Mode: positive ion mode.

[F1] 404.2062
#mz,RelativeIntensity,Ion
91.055,0.03,
93.070,0.15,C7H9+
94.074,0.04,
103.053,0.03,
105.070,1.00,C8H9+
106.074,0.10,
111.044,0.09,C6H7O2+
119.050,0.04,C8H7O+
121.064,0.75,C8H9O+
122.069,0.06,
129.055,0.11,C6H9O3+
147.064,0.06,C6H11O4+
Assignment: C22H30NO6+; most likely C22H26O6 as [M+NH4]+. No structure assigned. Confidence 0.95. Retention time: 5.3 min.
Possible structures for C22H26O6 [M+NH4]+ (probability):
  Cc1ccc(C2OC3COC(c4ccc(C)cc4)OC3C(C(O)CO)O2)cc1, p=0.47
  Cc1ccc(C2OCC(C(O)C(O)C3COC(c4ccc(C)cc4)O3)O2)cc1, p=0.09
  Cc1ccccc1C1OC2COC(c3ccccc3C)OC2C(C(O)CO)O1, p=0.04
  Cc1ccc(C2OCC(C3OC(c4ccc(C)cc4)OC3C(O)CO)O2)cc1, p=0.03
  something else, p=0.37

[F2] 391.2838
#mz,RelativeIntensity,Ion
121.101,0.20,C9H13+
133.101,0.17,C10H13+
145.101,0.22,C11H13+
147.116,0.36,C11H15+
159.117,0.20,C12H15+
161.132,0.15,C12H17+
187.148,0.15,C14H19+
199.147,0.22,
201.164,0.28,C15H21+
211.145,0.14,
213.162,0.21,
215.179,1.00,C16H23+
216.181,0.20,
247.167,0.13,
309.258,0.35,C23H33+ (CH6O4 lost)
327.268,0.49,C23H35O+ (CH2O2 + H2O lost)
337.252,0.19,C24H33O+ (3 H2O lost)
355.262,0.31,C24H35O2+ (2 H2O lost)
Assignment: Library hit: 12-Ketolithocholic acid; C24H38O4; [M+H]+; CC(CCC(=O)O)C1CCC2C3CCC4CC(O)CCC4(C)C3CC(=O)C12C. Belongs to Steroids and steroid derivatives. Retention time: 5.4 min.

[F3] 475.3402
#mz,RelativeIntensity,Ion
119.086,0.29,C9H11+
121.100,0.24,
133.101,0.24,C10H13+
145.101,0.38,C11H13+
159.117,0.40,C12H15+
161.132,0.40,C12H17+
163.148,0.28,C12H19+
173.132,0.65,C13H17+
175.148,0.52,C13H19+
185.133,0.32,C14H17+
187.148,1.00,C14H19+
191.141,0.25,
199.146,0.25,
201.164,0.46,C15H21+
233.154,0.49,
247.169,0.32,C16H23O2+
393.315,0.32,C28H41O+ (CH6O4 lost)
411.326,0.24,C28H43O2+ (CH2O2 + H2O lost)
Assignment: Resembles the [M+H]+ spectrum of ilexgeninA (CC1CCC2(C(=O)O)CCC3(C)C(=CCC4C5(C)CCC(O)C(C)(C(=O)O)C5CCC43C)C2C1(C)O, m/z 503.3367); the precursor differs by -CO. That gives C29H46O5 ([M+H]+). The link is tentative. Retention time: 5.3 min.

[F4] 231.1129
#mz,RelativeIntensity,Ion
117.067,0.09,
118.061,0.08,
130.064,0.18,C9H8N+
131.070,0.13,
141.071,0.09,C11H9+ (C2H6N2O2 lost)
143.074,1.00,C10H9N+•
144.076,0.23,
146.060,0.13,C9H8NO+ (C4H7NO lost)
154.066,0.23,
156.080,0.21,C11H10N+ (C2H5NO2 lost)
157.088,0.17,C11H11N+•
158.096,0.88,C11H12N+ (C2H3NO2 lost)
159.098,0.12,
167.074,0.09,
168.080,0.75,C12H10N+ (CH5NO2 lost)
169.081,0.13,
170.094,0.10,
172.073,0.08,
Assignment: [M+H]+ of C13H14N2O2: Tetrahydroharman-3-carboxylic acid, CC1NC(C(=O)O)Cc2c1[nH]c1ccccc21, or an isomer much like it. Likely class: Harmala alkaloids. Confidence 0.92. Retention time: 1.7 min.
Possible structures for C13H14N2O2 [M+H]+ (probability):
  Tetrahydroharman-3-carboxylic acid, CC1NC(C(=O)O)Cc2c1[nH]c1ccccc21, p=0.47
  CC1c2c([nH]c3ccccc23)CNC1C(=O)O, p=0.04
  something else, p=0.49

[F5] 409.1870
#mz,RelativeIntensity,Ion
144.080,0.06,C10H10N+
146.060,0.28,C9H8NO+
159.091,0.04,C10H11N2+
188.070,1.00,C11H10NO2+
189.073,0.12,
205.097,0.09,C11H13N2O2+
Assignment: The ion is C22H25N4O4+. Likely class: Indoles and derivatives. Confidence 0.99. Retention time: 0.8 min.
Possible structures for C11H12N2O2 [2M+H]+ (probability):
  Tryptophan, NC(Cc1c[nH]c2ccccc12)C(=O)O, p=0.30
  something else, p=0.70

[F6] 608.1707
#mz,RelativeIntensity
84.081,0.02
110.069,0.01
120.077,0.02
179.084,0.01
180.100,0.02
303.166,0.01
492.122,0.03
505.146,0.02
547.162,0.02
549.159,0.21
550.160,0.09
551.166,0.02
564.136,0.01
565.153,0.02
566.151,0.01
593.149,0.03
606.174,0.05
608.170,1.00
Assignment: No confident match or formula. Retention time: 4.5 min.

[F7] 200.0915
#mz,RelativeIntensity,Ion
108.078,0.12,
109.088,0.06,
110.097,0.08,C7H12N+ (C2H2O4 lost)
116.060,0.03,
117.059,0.03,
118.066,0.18,
123.069,0.03,
130.064,0.06,
136.076,1.00,C8H10NO+ (CH2O2 + H2O lost)
137.082,0.06,
141.058,0.03,
142.063,0.05,
143.073,0.05,
154.084,0.24,
155.093,0.04,
182.081,0.14,C9H12NO3+ (H2O lost)
186.048,0.03,
188.070,0.04,
Assignment: The ion is C9H14NO4+. Another ion of the same compound would help confirm this. Confidence 0.98. Retention time: 0.8 min.

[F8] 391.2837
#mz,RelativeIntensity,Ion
119.084,0.08,
133.101,0.10,C10H13+
145.101,0.58,C11H13+
147.117,0.11,C11H15+
149.133,0.17,C11H17+
159.117,0.18,C12H15+
173.133,0.08,C13H17+
199.148,0.26,C15H19+
201.163,0.20,C15H21+
213.164,0.20,C16H21+
215.180,0.19,C16H23+
227.178,0.10,C17H23+
245.153,0.11,C16H21O2+
309.257,1.00,C23H33+ (CH6O4 lost)
310.260,0.20,
319.240,0.11,C24H31+ (H8O4 lost)
337.251,0.22,C24H33O+ (3 H2O lost)
355.262,0.53,C24H35O2+ (2 H2O lost)
Assignment: 12-Ketolithocholic acid, C24H38O4, [M+H]+, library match (level 2). SMILES CC(CCC(=O)O)C1CCC2C3CCC4CC(O)CCC4(C)C3CC(=O)C12C. (Lipids and lipid-like molecules / Steroids and steroid derivatives). Retention time: 5.6 min.

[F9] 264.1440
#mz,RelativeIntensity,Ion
86.096,0.12,C5H12N+
87.032,0.07,
98.097,0.04,C6H12N+
126.054,0.04,
128.107,0.11,C7H14NO+
131.058,0.19,
132.102,0.25,C6H14NO2+
144.066,0.08,C6H10NO3+
182.117,0.28,C10H16NO2+ (CH6O4 lost)
183.122,0.05,
190.072,0.03,
200.128,1.00,C10H18NO3+ (CH2O2 + H2O lost)
201.130,0.10,
228.123,0.19,C11H18NO4+ (2 H2O lost)
229.126,0.04,
246.133,0.07,C11H20NO5+ (H2O lost)
Assignment: C11H22NO6+; most likely C11H21NO6 as [M+H]+. No structure assigned. Confidence 0.99. Retention time: 0.4 min.
Possible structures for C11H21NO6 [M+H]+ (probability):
  CC(C)CC(NCC(=O)C(O)C(O)CO)C(=O)O, p=0.19
  CC(C)CC(NCC1(O)OCC(O)C1O)C(=O)O (in silico), p=0.16
  something else, p=0.65

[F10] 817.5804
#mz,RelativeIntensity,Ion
159.115,0.05,
207.137,0.03,
337.251,0.12,C24H33O+
338.255,0.03,
343.261,0.03,
355.262,1.00,C24H35O2+
356.266,0.23,
357.266,0.04,
373.273,0.43,C24H37O3+
374.277,0.12,
Assignment: The ion is C48H81O10+. Likely class: Steroids and steroid derivatives. Confidence 1.00. Retention time: 4.8 min.
Possible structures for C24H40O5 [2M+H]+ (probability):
  cholic acid, CC(CCC(=O)O)C1CCC2C3C(O)CC4CC(O)CCC4(C)C3CC(O)C12C, p=0.30
  something else, p=0.70

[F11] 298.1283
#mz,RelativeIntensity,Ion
91.056,0.10,
103.055,0.15,C8H7+
105.070,0.11,C8H9+
120.081,0.36,C8H10N+
130.065,0.24,C9H8N+
131.057,0.20,
132.081,0.34,C9H10N+
144.081,0.24,C10H10N+
156.080,0.24,C11H10N+
162.091,0.13,C10H12NO+
170.097,0.07,C12H12N+
174.091,0.09,C11H12NO+
198.091,0.17,C13H12NO+
216.101,0.21,C13H14NO2+ (CH6O4 lost)
234.113,1.00,C13H16NO3+ (CH2O2 + H2O lost)
235.115,0.16,
262.107,0.35,C14H16NO4+ (2 H2O lost)
280.117,0.07,C14H18NO5+ (H2O lost)
Assignment: C14H20NO6+; most likely C14H19NO6 as [M+H]+. No structure assigned. Likely class: Carboxylic acids and derivatives. Confidence 0.99. Retention time: 0.5 min.
Possible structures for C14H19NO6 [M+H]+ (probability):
  O=C(O)C(Cc1ccccc1)NCC1(O)OCC(O)C1O, p=0.28
  O=CC(NC(Cc1ccccc1)C(=O)O)C(O)C(O)CO (in silico), p=0.05
  O=C(O)C(Cc1ccccc1)N=CC(O)C(O)C(O)CO (in silico), p=0.03
  something else, p=0.64

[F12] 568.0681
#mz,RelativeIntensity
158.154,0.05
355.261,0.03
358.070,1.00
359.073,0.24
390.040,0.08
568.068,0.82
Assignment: No confident match or formula. Retention time: 4.8 min.

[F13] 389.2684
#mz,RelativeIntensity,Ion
105.072,0.31,
121.101,0.34,C9H13+
133.100,0.65,C10H13+
135.116,0.31,C10H15+
143.087,0.24,
145.101,0.47,C11H13+
147.117,0.47,C11H15+
159.116,0.34,C12H15+
161.134,0.32,
163.112,0.30,C11H15O+
171.118,0.27,
175.114,0.27,
211.148,0.42,C16H19+
235.146,0.22,
335.237,0.42,C24H31O+ (3 H2O lost)
353.246,0.45,C24H33O2+ (2 H2O lost)
371.255,0.50,
389.268,1.00,precursor
Assignment: The ion is C24H37O4+. Likely class: Steroids and steroid derivatives. Confidence 1.00. Retention time: 5.2 min.

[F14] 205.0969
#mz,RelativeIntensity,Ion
91.055,0.08,C7H7+
115.054,0.27,C9H7+ (C2H6N2O2 lost)
116.058,0.05,
117.058,0.18,C8H7N+•
118.065,1.00,C8H8N+ (C3H5NO2 lost)
119.068,0.09,
130.065,0.21,C9H8N+ indolylmethyl (quinolinium)
132.081,0.25,C9H10N+ (C2H3NO2 lost)
133.084,0.04,
142.065,0.26,C10H8N+ (CH5NO2 lost)
143.073,0.53,C10H9N+•
144.080,0.37,C10H10N+ (CH3NO2 lost)
145.083,0.06,
146.060,0.62,C9H8NO+ (C2H5NO lost)
147.063,0.07,
159.091,0.11,C10H11N2+ tryptophan immonium
170.060,0.17,C11H8NO+ (H2O + NH3 lost)
188.070,0.10,C11H10NO2+ (NH3 lost)
Assignment: Putatively Tryptophan (C11H12N2O2, [M+H]+): NC(Cc1c[nH]c2ccccc12)C(=O)O. Compound class: Indoles and derivatives. Retention time: 0.8 min.

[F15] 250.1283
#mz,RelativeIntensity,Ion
84.044,0.17,C4H6NO+
96.044,0.59,C5H6NO+
97.028,0.11,C5H5O2+
97.050,0.08,
98.060,0.31,C5H8NO+
99.048,0.08,
108.045,0.16,C6H6NO+
109.029,0.16,C6H5O2+
115.054,0.13,C9H7+
116.070,0.07,C5H10NO2+
126.055,0.63,C6H8NO2+
127.040,0.08,
137.046,0.10,
138.055,1.00,C7H8NO2+
139.058,0.14,
144.066,0.73,C6H10NO3+
155.050,0.09,
186.075,0.10,C8H12NO4+ (C2H8O2 lost)
Assignment: The ion is C10H20NO6+. Likely class: Organooxygen compounds. Confidence 1.00. Retention time: 0.4 min.

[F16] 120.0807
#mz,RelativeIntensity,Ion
77.040,0.05,
91.055,0.33,C7H7+ (CH3N lost)
92.058,0.05,
102.047,0.18,
103.054,1.00,C8H7+ (NH3 lost)
104.057,0.13,
117.058,0.06,
118.065,0.12,
120.081,0.13,precursor
Assignment: The ion is C8H10N+. Confidence 1.00. Retention time: 0.4 min.

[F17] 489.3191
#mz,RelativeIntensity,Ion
131.086,0.34,C10H11+
133.101,0.36,C10H13+
145.100,0.36,C11H13+
147.115,0.43,
159.117,0.67,C12H15+
161.133,1.00,C12H17+
171.117,0.37,C13H15+
173.133,0.74,C13H17+
175.147,0.30,
177.126,0.27,
185.132,0.33,C14H17+
187.147,0.49,C14H19+
199.147,0.30,
205.122,0.47,C13H17O2+
219.138,0.28,C14H19O2+
407.293,0.34,C28H39O2+ (CH6O4 lost)
425.303,0.31,C28H41O3+ (CH2O2 + H2O lost)
453.298,0.33,C29H41O4+ (2 H2O lost)
Assignment: C29H45O6+; most likely C29H44O6 as [M+H]+. No structure assigned. Confidence 0.79. Retention time: 4.5 min.
Possible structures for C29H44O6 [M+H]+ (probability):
  CC1(C)CCC2(C(=O)O)CCC3=C(CCC4C3(C)CCC3C4(C)CC(O)C(O)C3(C)C(=O)O)C2C1, p=0.28
  something else, p=0.72

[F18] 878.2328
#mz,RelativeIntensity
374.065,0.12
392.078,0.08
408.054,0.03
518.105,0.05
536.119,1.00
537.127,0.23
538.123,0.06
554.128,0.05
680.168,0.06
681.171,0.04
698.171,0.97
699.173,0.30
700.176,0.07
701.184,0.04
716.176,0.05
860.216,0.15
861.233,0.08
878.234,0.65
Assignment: No confident match or formula. Retention time: 3.5 min.

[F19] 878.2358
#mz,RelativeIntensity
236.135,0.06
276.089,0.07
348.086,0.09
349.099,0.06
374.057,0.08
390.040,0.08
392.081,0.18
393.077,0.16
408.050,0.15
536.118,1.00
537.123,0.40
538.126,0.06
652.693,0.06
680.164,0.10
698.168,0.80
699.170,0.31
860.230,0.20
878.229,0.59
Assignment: Not annotated. Retention time: 3.4 min.

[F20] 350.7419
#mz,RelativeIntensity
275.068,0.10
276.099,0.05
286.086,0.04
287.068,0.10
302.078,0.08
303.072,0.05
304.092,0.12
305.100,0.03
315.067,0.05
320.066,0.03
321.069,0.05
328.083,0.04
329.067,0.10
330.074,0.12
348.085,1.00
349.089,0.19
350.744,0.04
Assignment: Unassigned. Retention time: 4.7 min.

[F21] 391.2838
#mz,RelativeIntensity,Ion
107.085,0.12,C8H11+
119.085,0.12,C9H11+
145.101,0.65,C11H13+
147.116,0.18,C11H15+
149.132,0.22,C11H17+
159.116,0.16,C12H15+
185.132,0.14,C14H17+
187.148,0.12,C14H19+
199.148,0.32,C15H19+
201.163,0.14,C15H21+
213.162,0.23,
215.179,0.20,C16H23+
227.180,0.15,C17H23+
309.257,1.00,C23H33+ (CH6O4 lost)
310.260,0.23,
337.252,0.22,C24H33O+ (3 H2O lost)
355.263,0.43,C24H35O2+ (2 H2O lost)
356.265,0.12,
Assignment: 12-Ketolithocholic acid, C24H38O4, [M+H]+, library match (level 2). SMILES CC(CCC(=O)O)C1CCC2C3CCC4CC(O)CCC4(C)C3CC(=O)C12C. Class: Steroids and steroid derivatives. Retention time: 5.7 min.

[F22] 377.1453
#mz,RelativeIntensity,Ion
172.087,0.17,C10H10N3+
198.066,0.05,C11H8N3O+
200.080,0.06,
216.077,0.13,
243.087,1.00,C12H11N4O2+
244.091,0.11,
359.135,0.04,C17H19N4O5+ (H2O lost)
377.145,0.24,precursor
Assignment: Putatively Riboflavin (C17H20N4O6, [M+H]+): Cc1cc2nc3c(O)nc(=O)nc-3n(CC(O)C(O)C(O)CO)c2cc1C. Retention time: 2.8 min.

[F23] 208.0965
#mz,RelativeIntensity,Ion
93.070,0.04,C7H9+
103.056,0.19,
104.060,0.04,
120.081,1.00,C8H10N+ phenylalanine immonium
121.085,0.12,
131.050,0.04,C9H7O+ (C2H7NO2 lost)
133.073,0.03,
168.082,0.04,
Assignment: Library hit: N-acetylphenylalanine; C11H13NO3; [M+H]+; CC(=O)NC(Cc1ccccc1)C(=O)O. Belongs to Carboxylic acids and derivatives. Retention time: 2.8 min.

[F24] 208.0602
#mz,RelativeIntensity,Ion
89.037,0.04,
96.044,0.04,
96.078,0.03,
103.057,0.05,
116.050,0.08,C8H6N+ (C2H4O4 lost)
120.081,0.05,C8H10N+ (C2O4 lost)
133.065,0.03,
134.060,0.23,C8H8NO+ (C2H2O3 lost)
135.060,0.04,
144.045,0.47,C9H6NO+ (CH2O2 + H2O lost)
145.044,0.13,
148.035,0.07,
162.054,1.00,C9H8NO2+ (CH2O2 lost)
162.089,0.04,
163.059,0.07,
165.138,0.03,
204.942,0.03,
Assignment: The ion is C10H10NO4+. Another ion of the same compound would help confirm this. Confidence 0.98. Retention time: 1.3 min.

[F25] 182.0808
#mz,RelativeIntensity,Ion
77.039,0.05,C6H5+ phenyl
91.055,1.00,C7H7+ benzyl/tropylium
92.059,0.17,
95.050,0.43,C6H7O+ (C3H5NO2 lost)
103.059,0.04,
107.049,0.37,C7H7O+ hydroxybenzyl
117.056,0.05,
118.066,0.05,
119.049,0.64,C8H7O+ (CH5NO2 lost)
120.052,0.09,
123.044,0.37,C7H7O2+ (C2H5NO lost)
124.050,0.03,
135.089,0.04,
136.075,0.58,C8H10NO+ tyrosine immonium
137.079,0.09,
Assignment: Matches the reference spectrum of Tyrosine. Formula C9H11NO3, ion [M+H]+, structure NC(Cc1ccc(O)cc1)C(=O)O. Class: Carboxylic acids and derivatives. Retention time: 0.3 min.

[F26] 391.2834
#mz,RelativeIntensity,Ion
105.070,0.20,C8H9+
107.086,0.18,C8H11+
121.101,0.15,C9H13+
131.086,0.18,C10H11+
133.100,0.23,C10H13+
135.117,0.21,C10H15+
145.100,0.30,C11H13+
147.116,0.26,C11H15+
159.116,0.84,C12H15+
161.131,0.19,
173.132,0.21,C13H17+
185.130,0.15,
199.147,0.24,C15H19+
213.163,0.20,C16H21+
337.250,0.23,
355.262,1.00,C24H35O2+ (2 H2O lost)
356.263,0.16,
373.271,0.16,
Assignment: C24H39O4+; most likely C24H38O4 as [M+H]+. No structure assigned. Likely class: Steroids and steroid derivatives. Confidence 0.80. Retention time: 5.0 min.
Possible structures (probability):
  CC(CCC(=O)O)C1CCC2C3CC(=O)C4CC(O)CCC4(C)C3CCC12C as [M+H]+, p=0.16
  3beta,7beta-Dihydroxychol-5-en-24-oic Acid, CC(CCC(=O)O)C1CCC2C3C(O)C=C4CC(O)CCC4(C)C3CCC12C as [M+H]+, p=0.06
  Muricholic acid, CC(CCC(=O)O)C1CCC2C3C(O)C(O)C4CC(O)CCC4(C)C3CCC12C as [M+H-H2O]+, p=0.04
  12alpha-hydroxy-3-oxo-5beta-cholan-24-oate, CC(CCC(=O)O)C1CCC2C3CCC4CC(=O)CCC4(C)C3CC(O)C12C as [M+H]+, p=0.04
  something else, p=0.70

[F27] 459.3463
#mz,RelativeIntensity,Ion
107.086,0.21,C8H11+
119.085,0.40,C9H11+
120.083,0.17,
135.118,0.22,
145.101,0.28,C11H13+
147.116,0.40,C11H15+
149.133,0.18,C11H17+
159.115,0.32,
161.132,0.39,C12H17+
173.132,0.45,C13H17+
175.147,0.38,
177.164,0.43,C13H21+
187.148,1.00,C14H19+
189.164,0.42,C14H21+
199.148,0.20,C15H19+
201.163,0.62,C15H21+
233.153,0.91,C15H21O2+
247.168,0.21,C16H23O2+
Assignment: C29H47O4+; most likely C29H46O4 as [M+H]+. No structure assigned. Likely class: Prenol lipids. Confidence 0.97. Retention time: 6.1 min.

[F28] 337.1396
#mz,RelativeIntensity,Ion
118.065,0.26,C8H8N+
130.063,0.29,
132.081,0.27,C9H10N+
142.049,0.25,C6H8NO3+
144.080,0.40,C10H10N+
146.060,1.00,C9H8NO+
147.063,0.13,
156.078,0.29,
160.075,0.14,C10H10NO+
168.081,0.26,C12H10N+
170.060,0.15,C11H8NO+
183.090,0.16,
188.069,0.95,
189.075,0.13,
210.085,0.10,
229.095,0.23,C10H15NO5+•
273.124,0.12,C15H17N2O3+ (CH2O2 + H2O lost)
302.101,0.22,C16H16NO5+ (H2O + NH3 lost)
Assignment: C16H21N2O6+; most likely C16H20N2O6 as [M+H]+. No structure assigned. Confidence 0.97. Retention time: 0.9 min.
Possible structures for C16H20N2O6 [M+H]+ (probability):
  NC(Cc1cn(C2OCC(O)C(O)C2O)c2ccccc12)C(=O)O, p=0.11
  NC(Cc1cn(C2OC(CO)C(O)C2O)c2ccccc12)C(=O)O (in silico), p=0.09
  O=C(O)C1Cc2c([nH]c3ccccc23)C(C(O)C(O)C(O)CO)N1, p=0.08
  NC(Cc1c(C2OCC(O)C(O)C2O)[nH]c2ccccc12)C(=O)O, p=0.07
  something else, p=0.65

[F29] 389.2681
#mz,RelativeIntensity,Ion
133.101,0.17,C10H13+
145.101,0.52,C11H13+
147.117,0.95,C11H15+
157.102,0.18,C12H13+
159.116,0.25,C12H15+
161.133,0.24,C12H17+
197.132,0.24,C15H17+
199.148,0.39,C15H19+
211.147,0.23,C16H19+
213.164,0.40,C16H21+
229.158,0.17,C16H21O+
243.137,0.16,C16H19O2+
307.241,0.33,C23H31+ (CH6O4 lost)
325.252,1.00,C23H33O+ (CH2O2 + H2O lost)
326.254,0.23,
335.237,0.24,C24H31O+ (3 H2O lost)
353.247,0.30,C24H33O2+ (2 H2O lost)
371.257,0.15,C24H35O3+ (H2O lost)
Assignment: The ion is C24H37O4+. Likely class: Steroids and steroid derivatives. Confidence 1.00. Retention time: 5.7 min.

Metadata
Source: Mus musculus
Instrument: impact
Study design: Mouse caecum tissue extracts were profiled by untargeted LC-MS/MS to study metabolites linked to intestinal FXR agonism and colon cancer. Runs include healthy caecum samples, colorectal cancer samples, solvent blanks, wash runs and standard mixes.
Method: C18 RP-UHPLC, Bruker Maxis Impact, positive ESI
Health: healthy
Extract: methanol-water (1:1)
Material: caecum tissue
Data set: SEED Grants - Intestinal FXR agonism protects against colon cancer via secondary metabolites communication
